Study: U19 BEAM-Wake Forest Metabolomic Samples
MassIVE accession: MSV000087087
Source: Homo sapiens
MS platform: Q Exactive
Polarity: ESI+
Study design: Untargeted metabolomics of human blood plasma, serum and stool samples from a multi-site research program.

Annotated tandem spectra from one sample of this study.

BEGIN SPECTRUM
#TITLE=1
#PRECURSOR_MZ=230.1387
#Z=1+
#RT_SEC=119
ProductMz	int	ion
230.139	13	C11H20NO4+ (precursor)
213.132	13
213.112	23	C11H17O4+ (NH3 lost)
212.128	100	C11H18NO3+ (H2O lost)
195.102	62	C11H15O3+ (H2O + NH3 lost)
194.118	11	C11H16NO2+ (2 H2O lost)
185.129	13
177.091	24	C11H13O2+ (2 H2O + NH3 lost)
168.102	15	C9H14NO2+ (C2H6O2 lost)
167.107	17	C10H15O2+ (CH5NO2 lost)
155.070	22	C8H11O3+ (C3H9NO lost)
153.091	29	C9H13O2+ (C2H7NO2 lost)
149.096	15	C10H13O+ (CH7NO3 lost)
135.081	56	C9H11O+ (C2H9NO3 lost)
129.055	20	C6H9O3+
126.092	15	C7H12NO+
109.065	11	C7H9O+
100.076	14	C5H10NO+
95.086	40	C7H11+
95.049	14	C6H7O+
93.070	18	C7H9+
85.065	29	C5H9O+
END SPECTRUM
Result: Ion formula C11H20NO4+; adduct and structure open.

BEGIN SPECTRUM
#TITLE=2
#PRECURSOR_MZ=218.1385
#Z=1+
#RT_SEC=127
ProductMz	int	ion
184.105	12
183.102	100	C10H15O3+ (H2O + NH3 lost)
167.070	28
165.091	37	C10H13O2+ (2 H2O + NH3 lost)
160.076	43
155.107	14	C9H15O2+ (CH5NO2 lost)
153.091	9	C9H13O2+ (CH7NO2 lost)
147.121	7
146.118	37
141.091	6	C8H13O2+ (C2H7NO2 lost)
139.076	29	C8H11O2+ (C2H9NO2 lost)
137.096	10	C9H13O+ (CH7NO3 lost)
127.076	6	C7H11O2+ (C3H9NO2 lost)
123.081	10	C8H11O+ (C2H9NO3 lost)
119.086	7	C9H11+ (CH9NO4 lost)
111.080	7	C7H11O+
107.086	6	C8H11+
99.044	30	C5H7O2+
97.065	7	C6H9O+
95.085	6	C7H11+
93.070	9	C7H9+
86.096	30
END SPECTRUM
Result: Ion formula C10H20NO4+; adduct and structure open.

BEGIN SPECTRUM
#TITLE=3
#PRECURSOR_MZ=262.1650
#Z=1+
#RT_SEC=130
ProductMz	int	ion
245.138	83	C12H21O5+ (NH3 lost)
227.128	46	C12H19O4+ (H2O + NH3 lost)
221.092	16
210.121	17
209.117	100	C12H17O3+ (2 H2O + NH3 lost)
203.082	20
197.118	45	C11H17O3+ (CH7NO2 lost)
191.107	35	C12H15O2+ (H9NO3 lost)
181.123	17	C11H17O2+ (CH7NO3 lost)
179.107	34	C11H15O2+ (CH9NO3 lost)
175.087	39
167.107	61	C10H15O2+ (C2H9NO3 lost)
163.112	28	C11H15O+ (CH9NO4 lost)
157.076	77
149.096	18	C10H13O+
129.055	19	C6H9O3+
120.081	55
116.071	57
101.060	38	C5H9O2+
99.044	14	C5H7O2+
81.070	58	C6H9+
70.065	14
END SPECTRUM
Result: Ion formula C12H24NO5+; adduct and structure open.

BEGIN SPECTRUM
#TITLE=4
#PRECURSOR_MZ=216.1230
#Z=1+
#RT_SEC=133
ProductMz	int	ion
199.097	27	C10H15O4+ (NH3 lost)
198.149	11
183.102	19
182.090	12
181.086	100	C10H13O3+ (H2O + NH3 lost)
165.091	5
163.075	14	C10H11O2+ (2 H2O + NH3 lost)
155.107	3
153.091	6	C9H13O2+ (CH5NO2 lost)
143.071	6	C7H11O3+ (C3H7NO lost)
139.076	19	C8H11O2+ (C2H7NO2 lost)
135.081	9	C9H11O+ (CH7NO3 lost)
111.081	20	C7H11O+
99.044	12	C5H7O2+
97.065	5	C6H9O+
95.049	11	C6H7O+
93.070	4
86.060	4
END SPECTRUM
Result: Ion formula C10H18NO4+; adduct and structure open.

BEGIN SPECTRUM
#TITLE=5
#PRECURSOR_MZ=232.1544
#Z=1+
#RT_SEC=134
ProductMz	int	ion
232.155	8	C11H22NO4+ (precursor)
217.107	4
197.118	5	C11H17O3+ (H2O + NH3 lost)
187.097	3
179.107	11	C11H15O2+ (2 H2O + NH3 lost)
172.133	17	C9H18NO2+ (C2H4O2 lost)
170.118	5	C9H16NO2+ (C2H6O2 lost)
169.086	3
167.070	3
161.096	3
157.086	26	C8H13O3+ (C3H9NO lost)
154.123	7	C9H16NO+ (C2H6O3 lost)
151.112	5	C10H15O+ (CH7NO3 lost)
139.076	100	C8H11O2+ (C3H11NO2 lost)
137.096	6	C9H13O+ (C2H9NO3 lost)
133.101	6	C10H13+ (CH9NO4 lost)
123.081	3
119.086	4	C9H11+
111.081	58	C7H11O+
99.044	3
97.065	4
93.070	4	C7H9+
END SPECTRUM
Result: Ion formula C11H22NO4+; adduct and structure open.

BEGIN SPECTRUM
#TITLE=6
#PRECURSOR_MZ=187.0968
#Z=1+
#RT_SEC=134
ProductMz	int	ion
187.097	7	C9H15O4+ (precursor)
170.118	8
169.086	16	C9H13O3+ (H2O lost)
156.102	7
152.079	4
151.075	37	C9H11O2+ (2 H2O lost)
141.091	10	C8H13O2+ (CH2O2 lost)
138.092	14
125.060	3
124.084	9
123.081	100	C8H11O+ (CH2O2 + H2O lost)
110.097	7
105.070	11	C8H9+ (CH6O4 lost)
97.065	4
95.085	31	C7H11+ (C2H4O4 lost)
81.070	16	C6H9+
79.054	9	C6H7+
END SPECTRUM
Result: Ion formula C9H15O4+; adduct and structure open.

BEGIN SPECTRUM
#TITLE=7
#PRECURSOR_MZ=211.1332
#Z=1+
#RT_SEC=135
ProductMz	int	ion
211.133	6	C12H19O3+ (precursor)
194.082	4
175.112	5	C12H15O+ (2 H2O lost)
169.122	27	C10H17O2+ (C2H2O lost)
153.091	27	C9H13O2+ (C3H6O lost)
151.112	11	C10H15O+ (C2H4O2 lost)
149.060	21	C9H9O2+ (C3H10O lost)
135.081	25	C9H11O+ (C3H8O2 lost)
133.101	11	C10H13+ (C2H6O3 lost)
123.081	4
111.081	4	C7H11O+
109.101	4
109.065	24	C7H9O+
107.086	5	C8H11+
105.034	10	C7H5O+
100.047	6
99.044	100	C5H7O2+
96.053	4
95.086	5	C7H11+
95.049	67	C6H7O+
93.070	9	C7H9+
71.049	12	C4H7O+
END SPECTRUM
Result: Ion formula C12H19O3+; adduct and structure open.

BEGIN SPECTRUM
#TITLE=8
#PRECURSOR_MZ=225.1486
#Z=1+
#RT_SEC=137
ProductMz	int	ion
207.138	28	C13H19O2+ (H2O lost)
189.128	8	C13H17O+ (2 H2O lost)
166.086	7
149.096	23	C10H13O+ (C3H8O2 lost)
147.117	11	C11H15+ (C2H6O3 lost)
133.101	7	C10H13+ (C3H8O3 lost)
125.060	13	C7H9O2+
124.120	9
123.117	100	C9H15+
123.081	20	C8H11O+
121.101	18	C9H13+
119.086	11	C9H11+
109.101	16	C8H13+
109.065	8	C7H9O+
107.086	11	C8H11+
99.044	13	C5H7O2+
95.086	7	C7H11+
95.049	7	C6H7O+
93.070	8	C7H9+
85.028	97	C4H5O2+
81.070	13	C6H9+
71.049	7	C4H7O+
END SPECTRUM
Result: Ion formula C13H21O3+; adduct and structure open.

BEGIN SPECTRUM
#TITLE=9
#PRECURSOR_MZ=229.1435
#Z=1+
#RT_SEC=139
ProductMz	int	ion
214.086	23
211.133	12	C12H19O3+ (H2O lost)
195.102	10	C11H15O3+ (CH6O lost)
193.123	16	C12H17O2+ (2 H2O lost)
188.071	22
169.122	31	C10H17O2+ (C2H4O2 lost)
168.081	14
165.091	14	C10H13O2+ (C2H8O2 lost)
158.096	79
153.091	37	C9H13O2+ (C3H8O2 lost)
151.112	18	C10H15O+ (C2H6O3 lost)
135.081	16	C9H11O+ (C3H10O3 lost)
133.101	11	C10H13+ (C2H8O4 lost)
130.065	13
125.060	15	C7H9O2+
109.065	28	C7H9O+
105.070	11	C8H9+
99.044	100	C5H7O2+
95.086	14	C7H11+
95.049	69	C6H7O+
93.070	10	C7H9+
71.049	12	C4H7O+
END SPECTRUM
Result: Likely formula C12H20O4 ([M+H]+, ion C12H21O4+).
Ranked candidates for C12H20O4 [M+H]+: 11-hydroxydodecane-2,5,8-trione, CC(=O)CCC(=O)CCC(=O)CCC(C)O, p=10%; none of these, p=90%

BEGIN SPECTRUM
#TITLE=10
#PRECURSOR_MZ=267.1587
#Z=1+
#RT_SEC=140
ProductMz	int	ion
267.158	42	C15H23O4+ (precursor)
249.148	63	C15H21O3+ (H2O lost)
231.138	29	C15H19O2+ (2 H2O lost)
209.118	100	C12H17O3+ (C3H6O lost)
207.138	22	C13H19O2+ (C2H4O2 lost)
191.107	35	C12H15O2+ (C3H8O2 lost)
189.128	35	C13H17O+ (C2H6O3 lost)
173.096	35	C12H13O+ (C3H10O3 lost)
167.107	29	C10H15O2+
149.096	33	C10H13O+
145.102	19	C11H13+
141.091	19	C8H13O2+
125.060	23	C7H9O2+
123.081	33	C8H11O+
121.101	22	C9H13+
111.081	20	C7H11O+
109.065	37	C7H9O+
107.086	17	C8H11+
101.060	31	C5H9O2+
99.044	39	C5H7O2+
95.086	19	C7H11+
85.065	17	C5H9O+
END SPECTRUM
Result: Ion formula C15H23O4+; adduct and structure open.

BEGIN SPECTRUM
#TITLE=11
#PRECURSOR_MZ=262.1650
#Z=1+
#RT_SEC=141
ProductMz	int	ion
245.139	40	C12H21O5+ (NH3 lost)
245.128	6
227.128	27	C12H19O4+ (H2O + NH3 lost)
211.133	5
210.121	6
209.117	43	C12H17O3+ (2 H2O + NH3 lost)
197.118	20	C11H17O3+ (CH7NO2 lost)
193.123	7
191.107	16	C12H15O2+ (H9NO3 lost)
181.122	7	C11H17O2+ (CH7NO3 lost)
179.107	14	C11H15O2+ (CH9NO3 lost)
167.107	24	C10H15O2+ (C2H9NO3 lost)
163.112	13	C11H15O+ (CH9NO4 lost)
149.096	8	C10H13O+
139.076	6	C8H11O2+
129.055	7	C6H9O3+
120.081	82
116.071	100
101.060	13	C5H9O2+
99.044	5	C5H7O2+
81.070	23	C6H9+
70.065	18
END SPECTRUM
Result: Ion formula C12H24NO5+; adduct and structure open.

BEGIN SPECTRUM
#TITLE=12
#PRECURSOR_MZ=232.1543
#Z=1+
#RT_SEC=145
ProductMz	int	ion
232.154	13	C11H22NO4+ (precursor)
215.128	46	C11H19O4+ (NH3 lost)
199.097	20
198.121	11
197.118	86	C11H17O3+ (H2O + NH3 lost)
181.086	34
180.110	11
179.107	100	C11H15O2+ (2 H2O + NH3 lost)
157.086	12	C8H13O3+ (C3H9NO lost)
155.107	13	C9H15O2+ (C2H7NO2 lost)
153.091	12	C9H13O2+ (C2H9NO2 lost)
151.112	52	C10H15O+ (CH7NO3 lost)
148.097	19
139.076	25	C8H11O2+ (C3H11NO2 lost)
137.096	26	C9H13O+ (C2H9NO3 lost)
133.101	25	C10H13+ (CH9NO4 lost)
129.055	19	C6H9O3+
119.086	22	C9H11+
111.080	12	C7H11O+
107.086	14	C8H11+
101.060	19	C5H9O2+
93.070	12	C7H9+
END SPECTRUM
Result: Ion formula C11H22NO4+; adduct and structure open.

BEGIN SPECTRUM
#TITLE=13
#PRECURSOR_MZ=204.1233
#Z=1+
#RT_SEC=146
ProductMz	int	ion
188.100	7
187.097	69	C9H15O4+ (NH3 lost)
170.089	4
169.086	33	C9H13O3+ (H2O + NH3 lost)
152.079	3
151.075	31	C9H11O2+ (2 H2O + NH3 lost)
142.095	4
141.091	36	C8H13O2+ (CH5NO2 lost)
124.084	9
123.081	100	C8H11O+ (CH7NO3 lost)
105.070	9	C8H9+ (CH9NO4 lost)
101.023	3
95.086	23	C7H11+
81.070	21	C6H9+
79.054	9	C6H7+
END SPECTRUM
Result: Ion formula C9H18NO4+; adduct and structure open.

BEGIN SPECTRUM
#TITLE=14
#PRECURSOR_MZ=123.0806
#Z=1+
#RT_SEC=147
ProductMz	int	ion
123.081	83	C8H11O+ (precursor)
107.086	8
106.073	3
105.070	27	C8H9+ (H2O lost)
96.089	7
96.044	4
95.086	84	C7H11+ (CO lost)
95.049	13	C6H7O+ (C2H4 lost)
93.070	9	C7H9+ (CH2O lost)
88.023	5
83.049	3
81.070	38	C6H9+ (C2H2O lost)
80.058	6
79.054	100	C6H7+ (C2H4O lost)
79.018	24	C5H3O+ (C3H8 lost)
70.013	9
68.058	3
67.055	48	C5H7+ (C3H4O lost)
56.965	5
55.055	4	C4H7+ (C4H4O lost)
55.018	4
END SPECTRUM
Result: Ion formula C8H11O+; adduct and structure open.

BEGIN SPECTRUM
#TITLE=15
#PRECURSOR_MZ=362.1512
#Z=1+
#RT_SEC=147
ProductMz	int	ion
362.151	86	C18H21FN3O4+ (precursor)
319.164	21
318.161	100	C17H21FN3O2+ (CO2 lost)
316.145	6	C17H19FN3O2+ (CH2O2 lost)
262.107	13
261.103	82
70.065	4	C4H8N+
58.066	8	C3H8N+
END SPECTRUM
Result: Neutral formula C18H20FN3O4 ([M+H]+); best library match Levofloxacin, SMILES OC(=O)c1cn2c3c(c(N4CCN(C)CC4)c(F)cc3c1=O)OCC2C. Class: Organoheterocyclic compounds > Quinolines and derivatives.

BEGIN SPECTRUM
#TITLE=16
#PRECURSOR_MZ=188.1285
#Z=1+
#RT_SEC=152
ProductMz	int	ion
171.121	7
170.118	64	C9H16NO2+ (H2O lost)
156.102	40	C8H14NO2+ (CH4O lost)
153.091	4	C9H13O2+ (H2O + NH3 lost)
142.123	5	C8H16NO+ (CH2O2 lost)
140.107	15	C8H14NO+ (CH4O2 lost)
139.095	9
138.092	100	C8H12NO+ (CH6O2 lost)
135.081	4	C9H11O+ (2 H2O + NH3 lost)
125.096	7	C8H13O+ (CH5NO2 lost)
110.097	48	C7H12N+ (C2H6O3 lost)
110.060	18	C6H8NO+ (C3H10O2 lost)
107.086	6	C8H11+ (CH7NO3 lost)
96.081	6	C6H10N+ (C3H8O3 lost)
96.044	6	C5H6NO+ (C4H12O2 lost)
95.086	8	C7H11+ (C2H7NO3 lost)
93.070	4	C7H9+ (C2H9NO3 lost)
84.089	4
83.086	12	C6H11+
82.065	5	C5H8N+
69.070	4	C5H9+
55.055	5	C4H7+
END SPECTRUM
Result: Likely formula C9H17NO3 ([M+H]+, ion C9H18NO3+).

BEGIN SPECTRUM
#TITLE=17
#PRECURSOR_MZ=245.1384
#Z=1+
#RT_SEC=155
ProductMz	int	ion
229.107	9	C11H17O5+ (CH4 lost)
227.128	13	C12H19O4+ (H2O lost)
211.097	4	C11H15O4+ (CH6O lost)
209.154	3
209.117	8	C12H17O3+ (2 H2O lost)
191.107	24	C12H15O2+ (3 H2O lost)
183.102	9	C10H15O3+ (C2H6O2 lost)
181.122	15	C11H17O2+ (CH2O2 + H2O lost)
169.086	20	C9H13O3+ (C3H8O2 lost)
163.112	22	C11H15O+ (CH6O4 lost)
151.112	4
149.096	5	C10H13O+ (C2H8O4 lost)
146.118	3
145.101	4
135.117	4	C10H15+
133.101	3
131.086	3
123.081	7	C8H11O+
122.105	11
121.101	100	C9H13+
119.086	7	C9H11+
72.081	6
END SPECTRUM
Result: Likely formula C12H20O5 ([M+H]+, ion C12H21O5+).

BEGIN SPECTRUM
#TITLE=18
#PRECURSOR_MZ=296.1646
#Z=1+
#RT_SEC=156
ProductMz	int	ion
296.165	25	C19H22NO2+ (precursor)
279.158	6
278.154	20	C19H20NO+ (H2O lost)
251.162	14
250.159	66	C18H20N+ (CH2O2 lost)
247.112	13	C18H15O+ (CH7NO lost)
229.101	12	C18H13+ (CH9NO2 lost)
221.096	4	C16H13O+ (C3H9NO lost)
220.120	18
219.117	100	C17H15+ (C2H7NO2 lost)
204.094	4
193.102	18	C15H13+
192.089	7
191.086	45	C15H11+
179.080	4
178.078	35	C14H10+•
150.092	3
112.087	3
91.054	28	C7H7+
87.044	4
72.081	4
70.065	20	C4H8N+
END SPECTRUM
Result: Likely formula C19H21NO2 ([M+H]+, ion C19H22NO2+).
Ranked candidates for C19H21NO2 [M+H]+: CNCCCC1(C(=O)O)c2ccccc2Cc2ccccc21 (in silico), p=8%; CNCCCC12OC(c3ccccc31)C(O)c1ccccc12, p=6%; none of these, p=86%

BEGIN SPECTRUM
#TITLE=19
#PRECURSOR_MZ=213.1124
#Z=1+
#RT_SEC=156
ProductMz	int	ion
213.112	29	C11H17O4+ (precursor)
195.138	12
195.102	27	C11H15O3+ (H2O lost)
177.128	15
168.073	9
167.070	100	C9H11O3+ (C2H6O lost)
163.075	38	C10H11O2+ (CH6O2 lost)
159.117	10
149.133	8
137.096	10	C9H13O+ (C2H4O3 lost)
136.120	13
135.117	96	C10H15+ (CH2O4 lost)
135.081	19	C9H11O+ (C2H6O3 lost)
133.101	14	C10H13+ (CH4O4 lost)
119.086	8	C9H11+ (C2H6O4 lost)
111.081	10	C7H11O+
107.086	9	C8H11+
107.049	44	C7H7O+
95.086	10	C7H11+
93.070	13	C7H9+
83.086	11	C6H11+
79.054	8	C6H7+
END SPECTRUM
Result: Ion formula C11H17O4+; adduct and structure open.

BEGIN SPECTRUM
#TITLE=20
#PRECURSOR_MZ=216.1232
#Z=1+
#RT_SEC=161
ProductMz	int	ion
199.097	18	C10H15O4+ (NH3 lost)
197.116	5
183.102	8
181.122	5
181.086	8	C10H13O3+ (H2O + NH3 lost)
173.081	12	C8H13O4+ (C2H5N lost)
167.070	6	C9H11O3+ (CH7NO lost)
164.079	6
163.075	55	C10H11O2+ (2 H2O + NH3 lost)
155.070	13	C8H11O3+ (C2H7NO lost)
151.076	43	C9H11O2+ (CH7NO2 lost)
135.081	13	C9H11O+ (CH7NO3 lost)
126.063	9
125.060	100	C7H9O2+ (C3H9NO2 lost)
123.044	11	C7H7O2+ (C3H11NO2 lost)
122.036	5
121.065	11	C8H9O+ (C2H9NO3 lost)
111.044	16	C6H7O2+
95.049	8	C6H7O+
93.070	6	C7H9+
75.044	7	C3H7O2+
57.034	15	C3H5O+
END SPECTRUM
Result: Likely formula C10H14O4 ([M+NH4]+, ion C10H18NO4+). Likely class: Phenol ethers.
Ranked candidates for C10H14O4 [M+NH4]+: Guaifenesin, COc1ccccc1OCC(O)CO, p=13%; none of these, p=87%

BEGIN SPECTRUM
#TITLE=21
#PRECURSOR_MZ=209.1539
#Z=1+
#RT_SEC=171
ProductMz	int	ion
209.154	31	C13H21O2+ (precursor)
191.143	17	C13H19O+ (H2O lost)
173.133	19	C13H17+ (2 H2O lost)
153.091	12	C9H13O2+ (C4H8 lost)
151.112	90	C10H15O+ (C3H6O lost)
149.133	21	C11H17+ (C2H4O2 lost)
135.081	16	C9H11O+ (C4H10O lost)
133.102	40	C10H13+ (C3H8O2 lost)
123.081	100	C8H11O+ (C5H10O lost)
121.101	17	C9H13+ (C4H8O2 lost)
119.086	13	C9H11+ (C4H10O2 lost)
109.101	42	C8H13+
109.065	18	C7H9O+
107.086	20	C8H11+
105.070	14	C8H9+
99.080	18	C6H11O+
99.044	43	C5H7O2+
95.086	14	C7H11+
93.070	17	C7H9+
85.065	20	C5H9O+
81.070	12	C6H9+
71.049	38	C4H7O+
END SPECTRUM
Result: Ion formula C13H21O2+; adduct and structure open.

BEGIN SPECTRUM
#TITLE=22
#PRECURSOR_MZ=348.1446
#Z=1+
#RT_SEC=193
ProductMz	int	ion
313.107	8	C18H17O5+ (H2O + NH3 lost)
296.100	23
295.096	100	C18H15O4+ (2 H2O + NH3 lost)
277.086	3
268.105	6
267.101	30	C17H15O3+ (CH7NO3 lost)
249.091	9	C17H13O2+ (CH9NO4 lost)
224.128	4
221.096	5	C16H13O+
END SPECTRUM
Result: Likely formula C18H18O6 ([M+NH4]+, ion C18H22NO6+).

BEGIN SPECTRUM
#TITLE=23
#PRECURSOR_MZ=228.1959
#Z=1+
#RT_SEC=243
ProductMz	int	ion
228.196	12	C13H26NO2+ (precursor)
212.066	15
211.170	9	C13H23O2+ (NH3 lost)
193.159	28	C13H21O+ (H2O + NH3 lost)
176.152	9
175.148	67	C13H19+ (2 H2O + NH3 lost)
151.148	10	C11H19+ (C2H7NO2 lost)
147.117	13	C11H15+ (C2H11NO2 lost)
137.096	9
133.101	25	C10H13+ (C3H13NO2 lost)
119.086	16	C9H11+
111.081	11	C7H11O+
109.101	65	C8H13+
107.086	10	C8H11+
97.101	30	C7H13+
95.086	100	C7H11+
93.070	13	C7H9+
83.086	43	C6H11+
81.070	43	C6H9+
69.070	22	C5H9+
67.055	31	C5H7+
55.055	20	C4H7+
END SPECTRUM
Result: Ion formula C13H26NO2+; adduct and structure open. Likely class: Fatty Acyls.

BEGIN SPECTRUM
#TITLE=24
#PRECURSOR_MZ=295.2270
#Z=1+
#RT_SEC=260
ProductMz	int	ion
295.226	29	C18H31O3+ (precursor)
277.216	65	C18H29O2+ (H2O lost)
177.164	63	C13H21+
151.112	35	C10H15O+
149.133	42	C11H17+
135.117	68	C10H15+
133.101	30	C10H13+
125.096	60	C8H13O+
123.117	29	C9H15+
123.081	35	C8H11O+
121.101	84	C9H13+
109.101	46	C8H13+
107.086	63	C8H11+
99.081	35	C6H11O+
95.086	100	C7H11+
93.070	50	C7H9+
90.977	35
83.086	38	C6H11+
81.070	95	C6H9+
71.049	31	C4H7O+
69.070	45	C5H9+
67.055	53	C5H7+
END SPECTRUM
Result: Ion formula C18H31O3+; adduct and structure open.

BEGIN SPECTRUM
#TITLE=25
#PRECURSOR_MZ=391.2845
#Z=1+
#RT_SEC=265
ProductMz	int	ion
373.274	29	C24H37O3+ (H2O lost)
355.263	41	C24H35O2+ (2 H2O lost)
337.253	14	C24H33O+ (3 H2O lost)
328.272	26
327.268	82	C23H35O+ (CH2O2 + H2O lost)
309.258	33	C23H33+ (CH6O4 lost)
215.180	62	C16H23+
213.164	12	C16H21+
201.164	16	C15H21+
199.149	11	C15H19+
161.133	14	C12H17+
159.117	11	C12H15+
149.023	100	C8H5O3+
147.117	16	C11H15+
145.101	13	C11H13+
121.101	21	C9H13+
109.101	12	C8H13+
107.086	20	C8H11+
95.086	15	C7H11+
81.070	12	C6H9+
71.086	16	C5H11+
57.070	12	C4H9+
END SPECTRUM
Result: Likely formula C24H38O4 ([M+H]+, ion C24H39O4+). Likely class: Steroids and steroid derivatives.
Ranked candidates for C24H38O4 [M+H]+: 3alpha,12beta-Dihydroxy-5beta-chol-9(11)-en-24-oic Acid, CC(CCC(=O)O)C1CCC2C3CCC4CC(O)CCC4(C)C3=CC(O)C12C, p=13%; 3beta-Hydroxy-11-oxo-5beta-cholan-24-oic Acid, CC(CCC(=O)O)C1CCC2C3CCC4CC(O)CCC4(C)C3C(=O)CC12C, p=5%; CC(CCC(=O)O)C1CCC2C3CCC4CCCCC4(C)C3C(=O)C(O)C12C, p=4%; none of these, p=78%
